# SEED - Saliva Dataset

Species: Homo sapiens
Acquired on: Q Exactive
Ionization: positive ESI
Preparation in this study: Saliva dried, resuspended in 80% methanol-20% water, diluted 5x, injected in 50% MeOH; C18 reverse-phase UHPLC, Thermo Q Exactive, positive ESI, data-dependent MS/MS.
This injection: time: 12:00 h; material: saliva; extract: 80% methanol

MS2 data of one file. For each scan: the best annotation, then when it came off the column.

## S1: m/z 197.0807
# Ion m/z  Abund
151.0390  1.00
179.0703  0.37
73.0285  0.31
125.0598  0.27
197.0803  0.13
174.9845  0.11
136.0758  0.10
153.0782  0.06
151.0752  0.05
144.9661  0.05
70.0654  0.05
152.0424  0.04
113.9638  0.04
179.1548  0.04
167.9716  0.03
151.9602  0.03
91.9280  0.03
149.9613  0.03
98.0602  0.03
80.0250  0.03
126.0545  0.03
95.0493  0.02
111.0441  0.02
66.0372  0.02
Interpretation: C10H13O4+; most likely C10H12O4 as [M+H]+. No structure assigned. Likely class: Organooxygen compounds. RT = 2.03 min.
Ranked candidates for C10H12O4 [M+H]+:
- beta-Hydroxypropiovanillone, COc1cc(C(=O)CCO)ccc1O 12%
- none of these 88%
Assigned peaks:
- 197.0803: C10H13O4+ precursor
- 179.0703: C10H11O3+ loss of H2O
- 151.0752: C9H11O2+ loss of CH2O2
- 151.0390: C8H7O3+ loss of C2H6O
- 125.0598: C7H9O2+ loss of C3H4O2
- 73.0285: C3H5O2+ loss of C7H8O2

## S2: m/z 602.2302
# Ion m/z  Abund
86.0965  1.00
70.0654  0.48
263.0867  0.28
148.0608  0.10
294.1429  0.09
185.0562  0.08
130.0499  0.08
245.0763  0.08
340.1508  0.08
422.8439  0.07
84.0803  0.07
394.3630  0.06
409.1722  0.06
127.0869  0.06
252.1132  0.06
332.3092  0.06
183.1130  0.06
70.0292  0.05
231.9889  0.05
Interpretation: C24H36N5O13+; most likely C24H35N5O13 as [M+H]+. No structure assigned. Likely class: Polypeptides. RT = 2.04 min.
Assigned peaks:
- 409.1722: C18H25N4O7+ loss of C6H11NO6
- 340.1508: C15H22N3O6+
- 263.0867: C9H15N2O7+
- 252.1132: C15H14N3O+
- 245.0763: C9H13N2O6+
- 185.0562: C7H9N2O4+
- 183.1130: C9H15N2O2+
- 130.0499: C5H8NO3+
- 127.0869: C6H11N2O+
- 86.0965: C5H12N+
- 84.0803: C5H10N+
- 70.0654: C4H8N+
- 70.0292: C3H4NO+

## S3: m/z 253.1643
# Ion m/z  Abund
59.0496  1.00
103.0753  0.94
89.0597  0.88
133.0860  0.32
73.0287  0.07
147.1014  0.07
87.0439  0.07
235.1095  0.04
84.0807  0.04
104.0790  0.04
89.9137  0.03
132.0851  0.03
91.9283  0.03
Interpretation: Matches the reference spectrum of 2,5,8,11,14-Pentaoxahexadecan-16-ol. Formula C11H24O6, ion [M+H]+, structure COCCOCCOCCOCCOCCO. Belongs to Organic oxygen compounds > Organooxygen compounds. RT = 1.97 min.
Assigned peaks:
- 147.1014: C7H15O3+ loss of C4H10O3
- 133.0860: C6H13O3+ loss of C5H12O3
- 103.0753: C5H11O2+ loss of C6H14O4
- 89.0597: C4H9O2+ loss of C7H16O4
- 87.0439: C4H7O2+ loss of C7H18O4
- 59.0496: C3H7O+ loss of C8H18O5

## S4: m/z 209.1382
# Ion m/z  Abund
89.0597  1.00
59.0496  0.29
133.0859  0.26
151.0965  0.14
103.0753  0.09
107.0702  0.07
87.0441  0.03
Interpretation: Composition C9H21O5+; not identified further. Likely class: Organooxygen compounds. RT = 0.78 min.
Assigned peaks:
- 151.0965: C6H15O4+ loss of C3H6O
- 133.0859: C6H13O3+ loss of C3H8O2
- 107.0702: C4H11O3+ loss of C5H10O2
- 103.0753: C5H11O2+ loss of C4H10O3
- 89.0597: C4H9O2+ loss of C5H12O3
- 59.0496: C3H7O+ loss of C6H14O4

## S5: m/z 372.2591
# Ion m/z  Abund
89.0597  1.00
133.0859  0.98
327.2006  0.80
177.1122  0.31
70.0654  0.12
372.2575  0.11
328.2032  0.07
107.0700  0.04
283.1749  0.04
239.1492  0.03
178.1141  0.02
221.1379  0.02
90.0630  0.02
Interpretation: C16H38NO8+; most likely C16H34O8 as [M+NH4]+. No structure assigned. Likely class: Organooxygen compounds. RT = 2.17 min.
Ranked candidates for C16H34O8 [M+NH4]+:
- CCOCCOCCOCCOCCOCCOCCOCCO 20%
- none of these 80%
Assigned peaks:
- 372.2575: C16H38NO8+ precursor
- 327.2006: C14H31O8+ loss of C2H7N
- 177.1122: C8H17O4+ loss of C8H21NO4
- 133.0859: C6H13O3+
- 89.0597: C4H9O2+

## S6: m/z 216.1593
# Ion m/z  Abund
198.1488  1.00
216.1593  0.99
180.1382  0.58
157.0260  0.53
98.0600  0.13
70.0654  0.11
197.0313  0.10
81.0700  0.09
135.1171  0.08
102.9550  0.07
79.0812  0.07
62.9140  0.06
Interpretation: C11H22NO3+; most likely C11H21NO3 as [M+H]+. No structure assigned. RT = 2.01 min.
Assigned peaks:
- 216.1593: C11H22NO3+ precursor
- 198.1488: C11H20NO2+ loss of H2O
- 180.1382: C11H18NO+ loss of 2 H2O
- 135.1171: C10H15+ loss of CH7NO3
- 98.0600: C5H8NO+ loss of C6H14O2
- 81.0700: C6H9+ loss of C5H13NO3
- 70.0654: C4H8N+ loss of C7H14O3

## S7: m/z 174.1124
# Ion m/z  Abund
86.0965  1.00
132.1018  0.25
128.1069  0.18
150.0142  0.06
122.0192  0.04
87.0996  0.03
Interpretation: C8H16NO3+; most likely C8H15NO3 as [M+H]+. No structure assigned. Likely class: Carboxylic acids and derivatives. RT = 2.20 min.
Ranked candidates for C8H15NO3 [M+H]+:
- N-acetyl-l-leucine, CC(=O)NC(CC(C)C)C(=O)O 19%
- N-Acetyl-allo-isoleucine, CCC(C)C(NC(C)=O)C(=O)O 12%
- N-acetyl-d-norleucine, CCCCC(NC(C)=O)C(=O)O 10%
- none of these 59%
Assigned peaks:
- 132.1018: C6H14NO2+ loss of C2H2O
- 128.1069: C7H14NO+ loss of CH2O2
- 86.0965: C5H12N+ loss of C3H4O3

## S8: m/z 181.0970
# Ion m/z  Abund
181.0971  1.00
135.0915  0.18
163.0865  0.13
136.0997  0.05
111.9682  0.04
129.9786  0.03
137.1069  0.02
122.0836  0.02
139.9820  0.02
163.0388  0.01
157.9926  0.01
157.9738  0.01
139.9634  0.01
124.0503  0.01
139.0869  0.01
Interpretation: Composition C9H13N2O2+; not identified further. RT = 1.99 min.
Assigned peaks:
- 181.0971: C9H13N2O2+ precursor
- 163.0865: C9H11N2O+ loss of H2O
- 137.1069: C8H13N2+ loss of CO2
- 136.0997: C8H12N2+•
- 135.0915: C8H11N2+ loss of CH2O2

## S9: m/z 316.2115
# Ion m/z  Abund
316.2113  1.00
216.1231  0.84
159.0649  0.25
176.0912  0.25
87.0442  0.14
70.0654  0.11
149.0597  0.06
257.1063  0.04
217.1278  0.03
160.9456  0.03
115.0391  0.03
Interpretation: C16H30NO5+; most likely C16H29NO5 as [M+H]+. No structure assigned. RT = 1.15 min.
Ranked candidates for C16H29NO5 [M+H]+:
- COC(=O)CCC(=O)OCCN1C(C)(C)CC(O)CC1(C)C 21%
- CC1(C)CC(O)CC(C)(C)N1CCOC(=O)CCCC(=O)O (in silico) 6%
- C=C(CC(=O)OC)OOCCN1C(C)(C)CC(O)CC1(C)C 5%
- COC(=O)CCC(=O)OCCN1C(C)(C)CCC(O)C1(C)C 4%
- none of these 64%
Assigned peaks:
- 316.2113: C16H30NO5+ precursor
- 216.1231: C10H18NO4+ loss of C6H12O
- 176.0912: C7H14NO4+ loss of C9H16O
- 159.0649: C7H11O4+ loss of C9H19NO
- 149.0597: C9H9O2+ loss of C7H21NO3
- 87.0442: C4H7O2+
- 70.0654: C4H8N+

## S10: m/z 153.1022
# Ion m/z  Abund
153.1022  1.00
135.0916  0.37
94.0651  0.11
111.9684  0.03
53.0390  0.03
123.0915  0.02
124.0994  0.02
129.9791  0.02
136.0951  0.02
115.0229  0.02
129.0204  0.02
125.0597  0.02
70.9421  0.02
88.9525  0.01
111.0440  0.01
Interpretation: C8H13N2O+; most likely C8H12N2O as [M+H]+. No structure assigned. RT = 0.89 min.
Ranked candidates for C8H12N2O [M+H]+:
- (3,5,6-trimethylpyrazin-2-yl)methanol, Cc1nc(C)c(CO)nc1C 41%
- (2,4,6-trimethylpyrimidin-5-yl)methanol, Cc1nc(C)c(CO)c(C)n1 9%
- none of these 50%
Assigned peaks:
- 153.1022: C8H13N2O+ precursor
- 135.0916: C8H11N2+ loss of H2O
- 123.0915: C7H11N2+ loss of CH2O
- 94.0651: C6H8N+ loss of C2H5NO
- 53.0390: C4H5+ loss of C4H8N2O

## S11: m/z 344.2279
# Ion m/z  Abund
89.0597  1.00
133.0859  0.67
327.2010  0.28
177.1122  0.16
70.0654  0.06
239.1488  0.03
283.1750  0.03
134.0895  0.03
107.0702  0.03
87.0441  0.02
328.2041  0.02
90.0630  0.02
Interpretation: C14H30O8, seen as [M+NH4]+; assigned to heptaethylene glycol, OCCOCCOCCOCCOCCOCCOCCO. Likely class: Organooxygen compounds. RT = 2.13 min.
Ranked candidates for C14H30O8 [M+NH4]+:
- heptaethylene glycol, OCCOCCOCCOCCOCCOCCOCCO 96%
- none of these 4%
Assigned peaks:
- 327.2010: C14H31O8+ loss of NH3
- 177.1122: C8H17O4+ loss of C6H17NO4
- 133.0859: C6H13O3+
- 89.0597: C4H9O2+

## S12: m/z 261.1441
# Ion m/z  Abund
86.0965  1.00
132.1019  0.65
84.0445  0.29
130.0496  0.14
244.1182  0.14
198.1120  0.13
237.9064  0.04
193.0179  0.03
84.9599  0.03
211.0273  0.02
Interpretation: [M+H]+ of gamma-Glutamylleucine (C11H20N2O5); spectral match. C(C)(C)CC(NC(=O)CCC(N)C(=O)O)C(=O)O Regioisomers cannot be ruled out by MS2. (Carboxylic acids and derivatives). RT = 0.90 min.
Assigned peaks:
- 244.1182: C11H18NO5+ loss of NH3
- 198.1120: C10H16NO3+ loss of CH5NO2
- 132.1019: C6H14NO2+ loss of C5H7NO3
- 130.0496: C5H8NO3+ loss of C6H13NO2
- 86.0965: C5H12N+ loss of C6H9NO5
- 84.0445: C4H6NO+ loss of C7H15NO4

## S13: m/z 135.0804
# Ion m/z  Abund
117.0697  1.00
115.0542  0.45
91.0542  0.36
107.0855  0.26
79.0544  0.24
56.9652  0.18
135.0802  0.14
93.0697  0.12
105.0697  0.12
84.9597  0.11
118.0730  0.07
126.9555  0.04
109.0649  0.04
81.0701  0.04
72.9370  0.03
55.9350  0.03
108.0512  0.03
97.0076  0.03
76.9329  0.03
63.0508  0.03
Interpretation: Composition C9H11O+; not identified further. RT = 2.05 min.
Assigned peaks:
- 135.0802: C9H11O+ precursor
- 117.0697: C9H9+ loss of H2O
- 107.0855: C8H11+ loss of CO
- 105.0697: C8H9+ loss of CH2O
- 93.0697: C7H9+ loss of C2H2O
- 91.0542: C7H7+ loss of C2H4O
- 79.0544: C6H7+ loss of C3H4O

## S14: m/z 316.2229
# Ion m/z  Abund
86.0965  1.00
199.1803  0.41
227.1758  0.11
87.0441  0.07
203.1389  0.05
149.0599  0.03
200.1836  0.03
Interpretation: C15H30N3O4+; most likely C15H29N3O4 as [M+H]+. No structure assigned. Likely class: Polypeptides. RT = 1.48 min.
Ranked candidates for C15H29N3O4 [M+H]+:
- Ile-Ile-Ala, CCC(C)C(N)C(=O)NC(C(=O)NC(C)C(=O)O)C(C)CC 9%
- Leu-Leu-Ala, CC(C)CC(N)C(=O)NC(CC(C)C)C(=O)NC(C)C(=O)O 6%
- Ile-Leu-Ala, CCC(C)C(N)C(=O)NC(CC(C)C)C(=O)NC(C)C(=O)O 6%
- Leu-Ile-Ala, CCC(C)C(NC(=O)C(N)CC(C)C)C(=O)NC(C)C(=O)O 5%
- none of these 74%
Assigned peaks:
- 227.1758: C12H23N2O2+ loss of C3H7NO2
- 203.1389: C9H19N2O3+ loss of C6H11NO
- 199.1803: C11H23N2O+ loss of C4H7NO3
- 87.0441: C4H7O2+
- 86.0965: C5H12N+

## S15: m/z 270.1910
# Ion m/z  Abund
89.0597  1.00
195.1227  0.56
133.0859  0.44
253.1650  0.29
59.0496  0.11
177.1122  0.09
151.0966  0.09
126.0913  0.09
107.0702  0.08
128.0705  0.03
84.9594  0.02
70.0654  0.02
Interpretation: C11H28NO6+; most likely C11H24O6 as [M+NH4]+. No structure assigned. Likely class: Organooxygen compounds. RT = 1.45 min.
Ranked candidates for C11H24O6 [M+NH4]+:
- CC(CO)OCCOCCOCCOCCO (in silico) 10%
- CC(O)COCCOCCOCCOCCO 10%
- 2,5,8,11,14-Pentaoxahexadecan-16-ol, COCCOCCOCCOCCOCCO 7%
- none of these 73%
Assigned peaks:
- 253.1650: C11H25O6+ loss of NH3
- 195.1227: C8H19O5+ loss of C3H9NO
- 177.1122: C8H17O4+ loss of C3H11NO2
- 151.0966: C6H15O4+ loss of C5H13NO2
- 133.0859: C6H13O3+ loss of C5H15NO3
- 107.0702: C4H11O3+ loss of C7H17NO3
- 89.0597: C4H9O2+ loss of C7H19NO4
- 59.0496: C3H7O+

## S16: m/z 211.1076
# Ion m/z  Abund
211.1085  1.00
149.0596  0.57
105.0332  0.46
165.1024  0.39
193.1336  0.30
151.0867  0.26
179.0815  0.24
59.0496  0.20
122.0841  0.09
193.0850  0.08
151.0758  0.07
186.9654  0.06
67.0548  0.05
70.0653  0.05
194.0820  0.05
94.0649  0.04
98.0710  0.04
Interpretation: Composition C10H15N2O3+; not identified further. RT = 1.99 min.
Assigned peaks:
- 211.1085: C10H15N2O3+ precursor
- 194.0820: C10H12NO3+ loss of NH3
- 179.0815: C9H11N2O2+ loss of CH4O
- 165.1024: C9H13N2O+ loss of CH2O2
- 151.0867: C8H11N2O+ loss of C2H4O2
- 151.0758: C9H11O2+ loss of CH4N2O
- 149.0596: C9H9O2+ loss of CH6N2O
- 122.0841: C7H10N2+•
- 105.0332: C7H5O+ loss of C3H10N2O2
- 94.0649: C6H8N+ loss of C4H7NO3
- 70.0653: C4H8N+ loss of C6H7NO3
- 67.0548: C5H7+ loss of C5H8N2O3
- 59.0496: C3H7O+ loss of C7H8N2O2

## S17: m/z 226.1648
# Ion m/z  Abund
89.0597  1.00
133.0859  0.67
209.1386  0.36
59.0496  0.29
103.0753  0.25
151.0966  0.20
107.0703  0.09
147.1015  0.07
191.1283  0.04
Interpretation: C9H24NO5+; most likely C9H20O5 as [M+NH4]+. No structure assigned. Likely class: Organooxygen compounds. RT = 0.81 min.
Ranked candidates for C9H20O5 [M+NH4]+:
- COCCOCCOCCOCCO 45%
- 3-[2-[2-(2-hydroxyethoxy)ethoxy]ethoxy]propan-1-ol, OCCCOCCOCCOCCO (in silico) 5%
- 1-[2-[2-(2-hydroxyethoxy)ethoxy]ethoxy]propan-2-ol, CC(O)COCCOCCOCCO (in silico) 3%
- none of these 47%
Assigned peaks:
- 209.1386: C9H21O5+ loss of NH3
- 151.0966: C6H15O4+ loss of C3H9NO
- 147.1015: C7H15O3+ loss of C2H9NO2
- 133.0859: C6H13O3+ loss of C3H11NO2
- 107.0703: C4H11O3+ loss of C5H13NO2
- 103.0753: C5H11O2+ loss of C4H13NO3
- 89.0597: C4H9O2+ loss of C5H15NO3
- 59.0496: C3H7O+ loss of C6H17NO4
